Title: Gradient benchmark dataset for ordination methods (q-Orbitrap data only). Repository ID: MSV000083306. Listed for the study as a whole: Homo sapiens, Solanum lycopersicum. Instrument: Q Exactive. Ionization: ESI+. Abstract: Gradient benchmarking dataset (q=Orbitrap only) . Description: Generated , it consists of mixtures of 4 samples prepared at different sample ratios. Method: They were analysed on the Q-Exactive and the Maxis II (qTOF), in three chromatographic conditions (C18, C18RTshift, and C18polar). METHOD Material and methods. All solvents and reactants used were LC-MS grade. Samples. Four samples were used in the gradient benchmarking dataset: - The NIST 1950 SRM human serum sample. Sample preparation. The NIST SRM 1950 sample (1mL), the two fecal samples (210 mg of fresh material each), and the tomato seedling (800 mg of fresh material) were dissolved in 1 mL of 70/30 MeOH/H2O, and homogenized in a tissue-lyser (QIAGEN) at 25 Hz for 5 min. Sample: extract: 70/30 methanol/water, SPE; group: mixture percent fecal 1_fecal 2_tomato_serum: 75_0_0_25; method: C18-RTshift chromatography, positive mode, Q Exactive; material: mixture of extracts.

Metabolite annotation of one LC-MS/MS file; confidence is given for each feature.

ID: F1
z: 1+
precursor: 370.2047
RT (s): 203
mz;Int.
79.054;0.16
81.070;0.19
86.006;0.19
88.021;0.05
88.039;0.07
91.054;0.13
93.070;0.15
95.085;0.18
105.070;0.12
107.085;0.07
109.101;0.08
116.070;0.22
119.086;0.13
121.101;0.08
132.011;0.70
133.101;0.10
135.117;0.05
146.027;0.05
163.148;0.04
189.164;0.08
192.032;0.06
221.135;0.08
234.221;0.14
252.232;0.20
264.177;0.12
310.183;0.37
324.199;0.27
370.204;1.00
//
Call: Ion C19H32NO4S+, likely [M+H]+ of C19H31NO4S; structure open. Class: Carboxylic acids and derivatives.
Peak assignments: 79.054 C6H7+; 81.070 C6H9+; 86.006 C3H4NS+; 88.021 C3H6NS+; 88.039 C3H6NO2+; 91.054 C7H7+; 93.070 C7H9+; 95.085 C7H11+; 105.070 C8H9+; 107.085 C8H11+; 109.101 C8H13+; 116.070 C5H10NO2+; 119.086 C9H11+; 132.011 C4H6NO2S+; 146.027 C5H8NO2S+; 163.148 C12H19+; 189.164 C14H21+; 192.032 C6H10NO4S+; 221.135 C14H21S+; 234.221 C16H28N+; 252.232 C16H30NO+; 264.177 C16H26NS+; 310.183 C17H28NO2S+ loss of C2H4O2; 324.199 C18H30NO2S+ loss of CH2O2; 370.204 C19H32NO4S+ (precursor)

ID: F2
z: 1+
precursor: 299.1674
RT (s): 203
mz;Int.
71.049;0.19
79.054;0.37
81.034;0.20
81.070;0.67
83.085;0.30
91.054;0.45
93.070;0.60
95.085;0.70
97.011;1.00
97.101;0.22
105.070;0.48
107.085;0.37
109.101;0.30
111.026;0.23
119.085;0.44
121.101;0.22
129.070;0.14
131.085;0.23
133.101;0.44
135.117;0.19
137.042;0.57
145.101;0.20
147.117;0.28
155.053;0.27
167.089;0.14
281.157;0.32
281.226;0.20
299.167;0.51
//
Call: The ion is best explained as C16H27O3S+.
Peak assignments: 71.049 C4H7O+; 79.054 C6H7+; 81.034 C5H5O+; 81.070 C6H9+; 83.085 C6H11+; 91.054 C7H7+; 93.070 C7H9+; 95.085 C7H11+; 97.011 C5H5S+; 97.101 C7H13+; 105.070 C8H9+; 107.085 C8H11+; 109.101 C8H13+; 111.026 C6H7S+; 119.085 C9H11+; 129.070 C10H9+; 131.085 C10H11+; 137.042 C8H9S+; 145.101 C11H13+; 147.117 C11H15+; 155.053 C8H11OS+; 167.089 C10H15S+; 281.157 C16H25O2S+ loss of H2O; 299.167 C16H27O3S+ (precursor)

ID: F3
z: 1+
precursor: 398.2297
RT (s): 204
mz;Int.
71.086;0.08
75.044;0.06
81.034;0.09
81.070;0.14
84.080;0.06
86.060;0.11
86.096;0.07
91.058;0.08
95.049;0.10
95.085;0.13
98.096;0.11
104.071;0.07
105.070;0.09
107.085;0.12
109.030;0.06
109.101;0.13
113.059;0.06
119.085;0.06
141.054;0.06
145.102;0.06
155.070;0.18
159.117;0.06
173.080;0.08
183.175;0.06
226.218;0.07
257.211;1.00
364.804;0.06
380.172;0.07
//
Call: lysophosphatidylethanolamine; LPE 12:0; C17H36NO7P; [M+H]+.
Peak assignments: 71.086 C5H11+; 75.044 C3H7O2+; 81.034 C5H5O+; 81.070 C6H9+; 84.080 C5H10N+; 86.060 C4H8NO+; 95.049 C6H7O+; 95.085 C7H11+; 98.096 C6H12N+; 104.071 C4H10NO2+; 105.070 C8H9+; 107.085 C8H11+; 109.101 C8H13+; 113.059 C6H9O2+; 119.085 C9H11+; 141.054 C7H9O3+; 145.102 C11H13+; 155.070 C8H11O3+; 159.117 C12H15+; 173.080 C8H13O4+; 183.175 C12H23O+; 257.211 C15H29O3+
